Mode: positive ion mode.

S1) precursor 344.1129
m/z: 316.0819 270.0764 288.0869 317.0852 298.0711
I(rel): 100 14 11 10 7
Tentative composition C18H18NO6+. Confidence 0.74. tR 4.0 min.
Assigned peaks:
m/z 270.0764 C15H12NO4+
m/z 288.0869 C15H14NO5+
m/z 298.0711 C16H12NO5+
m/z 316.0819 C16H14NO6+

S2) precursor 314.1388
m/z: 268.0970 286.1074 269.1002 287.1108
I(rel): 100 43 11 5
C18H19NO4, seen as [M+H]+; assigned to Coumarin 314, CCOC(=O)c1cc2cc3c4c(c2oc1=O)CCCN4CCC3. Likely class: Coumarins and derivatives. Confidence 0.94. tR 6.2 min.
Assigned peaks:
m/z 268.0970 C16H14NO3+
m/z 286.1074 C16H16NO4+
Chance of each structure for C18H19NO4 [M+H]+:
Coumarin 314, CCOC(=O)c1cc2cc3c4c(c2oc1=O)CCCN4CCC3 94%
something else 6%

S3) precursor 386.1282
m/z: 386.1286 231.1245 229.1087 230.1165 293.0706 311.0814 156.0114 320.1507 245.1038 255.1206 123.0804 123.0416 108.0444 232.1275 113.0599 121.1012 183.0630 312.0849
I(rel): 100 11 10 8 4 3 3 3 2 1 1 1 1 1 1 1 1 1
Likely formula C18H19N5O3S ([M+H]+, ion C18H20N5O3S+). Likely class: Benzene and substituted derivatives. Confidence 0.97. tR 6.0 min.
Assigned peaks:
m/z 108.0444 C6H6NO+
m/z 113.0599 C6H9O2+
m/z 121.1012 C9H13+
m/z 123.0804 C8H11O+
m/z 156.0114 C6H6NO2S+
m/z 229.1087 C12H13N4O+
m/z 230.1165 C12H14N4O+•
m/z 231.1245 C12H15N4O+
m/z 245.1038 C12H13N4O2+
m/z 293.0706 C12H13N4O3S+
m/z 320.1507 C18H18N5O+
m/z 386.1286 precursor
Chance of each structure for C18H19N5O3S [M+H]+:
Nc1ccc(S(=O)(=O)Nc2nc3ccccc3nc2N2CCOCC2)cc1 11%
something else 89%

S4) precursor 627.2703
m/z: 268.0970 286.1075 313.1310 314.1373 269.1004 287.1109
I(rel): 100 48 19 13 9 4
Composition C36H39N2O8+; not identified further. Likely class: Coumarins and derivatives. Confidence 0.99. tR 6.2 min.
Assigned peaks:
m/z 268.0970 C16H14NO3+
m/z 286.1075 C16H16NO4+
m/z 313.1310 C18H19NO4+•
m/z 314.1373 C15H22O7+•
Chance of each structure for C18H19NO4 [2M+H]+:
Coumarin 314, CCOC(=O)c1cc2cc3c4c(c2oc1=O)CCCN4CCC3 30%
something else 70%

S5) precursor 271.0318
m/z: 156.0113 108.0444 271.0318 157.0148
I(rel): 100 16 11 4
C9H10N4O2S2, seen as [M+H]+; assigned to sulfamethizole, Cc1nnc(NS(=O)(=O)c2ccc(N)cc2)s1. Likely class: Benzene and substituted derivatives. Confidence 0.94. tR 2.4 min.
Assigned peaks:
m/z 108.0444 C6H6NO+
m/z 156.0113 C6H6NO2S+ from *S(=O)(=O)c1ccc(N)cc1
m/z 271.0318 precursor
Chance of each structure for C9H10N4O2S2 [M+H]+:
sulfamethizole, Cc1nnc(NS(=O)(=O)c2ccc(N)cc2)s1 94%
something else 6%

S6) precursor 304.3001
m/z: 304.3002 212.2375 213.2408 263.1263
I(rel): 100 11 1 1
Composition C21H38N+; not identified further. Likely class: Benzene and substituted derivatives. Confidence 1.00. tR 7.0 min.
Assigned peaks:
m/z 212.2375 C14H30N+
m/z 304.3002 precursor

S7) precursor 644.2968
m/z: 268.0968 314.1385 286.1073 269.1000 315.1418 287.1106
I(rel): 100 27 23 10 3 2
Composition C36H42N3O8+; not identified further. This ion alone may not settle the call. Confidence 0.94. tR 6.2 min.
Assigned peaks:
m/z 268.0968 C16H14NO3+
m/z 286.1073 C16H16NO4+
m/z 314.1385 C18H20NO4+

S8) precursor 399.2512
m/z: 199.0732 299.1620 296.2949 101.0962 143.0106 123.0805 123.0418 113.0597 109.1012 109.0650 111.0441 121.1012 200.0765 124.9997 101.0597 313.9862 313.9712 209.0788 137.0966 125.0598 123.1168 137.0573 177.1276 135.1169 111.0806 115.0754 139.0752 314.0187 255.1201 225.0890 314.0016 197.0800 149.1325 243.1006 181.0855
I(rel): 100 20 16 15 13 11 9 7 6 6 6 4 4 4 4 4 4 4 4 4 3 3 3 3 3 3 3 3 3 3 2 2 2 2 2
C18H39O7P, seen as [M+H]+; assigned to Tri(butoxyethyl)phosphate, CCCCOCCOP(=O)(OCCOCCCC)OCCOCCCC. Likely class: Organic phosphoric acids and derivatives. Confidence 0.90. tR 7.5 min.
Assigned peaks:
m/z 101.0962 C6H13O+ from *CCOCCCC
m/z 109.0650 C7H9O+
m/z 109.1012 C8H13+
m/z 111.0441 C6H7O2+
m/z 113.0597 C6H9O2+
m/z 121.1012 C9H13+
m/z 123.0805 C8H11O+
m/z 143.0106 C2H8O5P+
m/z 199.0732 C6H16O5P+
m/z 299.1620 C12H28O6P+ from *OP(=O)(OCCOCCCC)OCCOCCCC
Chance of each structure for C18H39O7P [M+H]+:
Tri(butoxyethyl)phosphate, CCCCOCCOP(=O)(OCCOCCCC)OCCOCCCC 90%
something else 10%

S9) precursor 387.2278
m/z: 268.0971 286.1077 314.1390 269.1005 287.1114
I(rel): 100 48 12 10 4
Unknown. tR 6.2 min.

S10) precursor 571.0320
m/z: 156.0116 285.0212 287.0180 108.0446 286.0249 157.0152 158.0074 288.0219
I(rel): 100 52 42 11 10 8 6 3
No annotation. tR 2.8 min.

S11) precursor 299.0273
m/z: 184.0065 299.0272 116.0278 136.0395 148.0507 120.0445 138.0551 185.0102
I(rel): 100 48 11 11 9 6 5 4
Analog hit: sulfamethizole | Cc1nnc(NS(=O)(=O)c2ccc(N)cc2)s1 | [M+H]+ | delta +27.9949 | +CO. (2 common, 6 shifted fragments) Likely C10H10N4O3S2, observed as [M+H]+. tR 2.7 min.
Assigned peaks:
m/z 116.0278 C3H6N3S+
m/z 120.0445 C7H6NO+
m/z 136.0395 C7H6NO2+
m/z 138.0551 C7H8NO2+
m/z 148.0507 C7H6N3O+
m/z 184.0065 C7H6NO3S+
m/z 299.0272 precursor

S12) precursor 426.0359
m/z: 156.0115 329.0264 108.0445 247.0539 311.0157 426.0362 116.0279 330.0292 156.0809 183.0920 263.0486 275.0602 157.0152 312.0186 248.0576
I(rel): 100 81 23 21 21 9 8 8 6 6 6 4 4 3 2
Likely formula C15H15N5O4S3 ([M+H]+, ion C15H16N5O4S3+). Likely class: Benzene and substituted derivatives. Confidence 0.99. tR 4.0 min.
Assigned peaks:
m/z 108.0445 C6H6NO+
m/z 116.0279 C3H6N3S+
m/z 156.0115 C6H6NO2S+
m/z 156.0809 C11H10N+
m/z 247.0539 C12H11N2O2S+
m/z 263.0486 C12H11N2O3S+
m/z 275.0602 C12H11N4O2S+
m/z 311.0157 C12H11N2O4S2+
m/z 426.0362 precursor
Chance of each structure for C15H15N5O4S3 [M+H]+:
Cc1nnc(NS(=O)(=O)c2ccc(NS(=O)(=O)c3ccc(N)cc3)cc2)s1 (in silico) 22%
something else 78%

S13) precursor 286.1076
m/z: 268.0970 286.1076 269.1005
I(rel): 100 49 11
Likely formula C16H15NO4 ([M+H]+, ion C16H16NO4+). Likely class: Benzene and substituted derivatives. Confidence 0.99. tR 6.2 min.
Assigned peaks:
m/z 268.0970 C16H14NO3+
m/z 286.1076 precursor
Chance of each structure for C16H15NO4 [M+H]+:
Coumarin 343, O=C(O)c1cc2cc3c4c(c2oc1=O)CCCN4CCC3 30%
5-[(3,5-dimethylbenzoyl)amino]-2-hydroxybenzoic acid, Cc1cc(C)cc(C(=O)Nc2ccc(O)c(C(=O)O)c2)c1 9%
something else 61%

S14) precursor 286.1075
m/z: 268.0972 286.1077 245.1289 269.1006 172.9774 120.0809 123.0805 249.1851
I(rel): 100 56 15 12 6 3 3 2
Likely formula C16H15NO4 ([M+H]+, ion C16H16NO4+). Likely class: Benzene and substituted derivatives. Confidence 0.96. tR 6.7 min.
Assigned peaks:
m/z 268.0972 C16H14NO3+
m/z 286.1077 precursor
Chance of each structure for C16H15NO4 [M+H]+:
Coumarin 343, O=C(O)c1cc2cc3c4c(c2oc1=O)CCCN4CCC3 30%
5-[(3,5-dimethylbenzoyl)amino]-2-hydroxybenzoic acid, Cc1cc(C)cc(C(=O)Nc2ccc(O)c(C(=O)O)c2)c1 9%
something else 61%

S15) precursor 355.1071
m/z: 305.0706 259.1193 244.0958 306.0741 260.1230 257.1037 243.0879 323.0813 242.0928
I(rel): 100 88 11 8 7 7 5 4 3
Likely formula C14H18N4O5S ([M+H]+, ion C14H19N4O5S+). Confidence 0.97. tR 4.5 min.
Assigned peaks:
m/z 243.0879 C12H11N4O2+
m/z 244.0958 C12H12N4O2+•
m/z 257.1037 C13H13N4O2+
m/z 259.1193 C13H15N4O2+
m/z 305.0706 C13H13N4O3S+
m/z 323.0813 C13H15N4O4S+

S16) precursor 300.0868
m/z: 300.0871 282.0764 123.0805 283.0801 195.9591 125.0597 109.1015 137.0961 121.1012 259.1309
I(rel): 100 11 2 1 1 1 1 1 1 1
Tentative composition C16H14NO5+. Confidence 0.72. tR 4.8 min.
Assigned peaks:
m/z 125.0597 C7H9O2+
m/z 282.0764 C16H12NO4+
m/z 300.0871 precursor

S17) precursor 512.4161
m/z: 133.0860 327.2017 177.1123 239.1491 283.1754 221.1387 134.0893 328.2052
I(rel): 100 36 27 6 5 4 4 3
Likely formula C26H54O8 ([M+NH4]+, ion C26H58NO8+). Likely class: Organooxygen compounds. Confidence 0.96. tR 7.8 min.
Assigned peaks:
m/z 133.0860 C6H13O3+
m/z 177.1123 C8H17O4+
m/z 221.1387 C10H21O5+
m/z 239.1491 C10H23O6+
m/z 283.1754 C12H27O7+
m/z 327.2017 C14H31O8+
Chance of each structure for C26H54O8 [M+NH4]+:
Dodecylheptaglycol, CCCCCCCCCCCCOCCOCCOCCOCCOCCOCCOCCO 38%
CCCCCCCCCCC(C)OCCOCCOCCOCCOCCOCCOCCO (in silico) 4%
CCCCCCCC(CCCC)OCCOCCOCCOCCOCCOCCOCCO 4%
something else 54%

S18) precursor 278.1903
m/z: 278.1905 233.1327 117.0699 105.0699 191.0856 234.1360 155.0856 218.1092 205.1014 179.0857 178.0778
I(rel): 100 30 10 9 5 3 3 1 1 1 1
C20H23N, seen as [M+H]+. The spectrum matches Amitriptyline, CN(C)CCC=C1c2ccccc2CCc2ccccc21 (MSI level 2). tR 4.8 min.
Assigned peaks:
m/z 105.0699 C8H9+
m/z 117.0699 C9H9+
m/z 155.0856 C12H11+
m/z 191.0856 C15H11+
m/z 233.1327 C18H17+
m/z 278.1905 precursor

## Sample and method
Instrument: Q Exactive
Run type: pooled QC
Method: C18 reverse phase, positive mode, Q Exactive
Title: Populus trees 153 microbial isolates
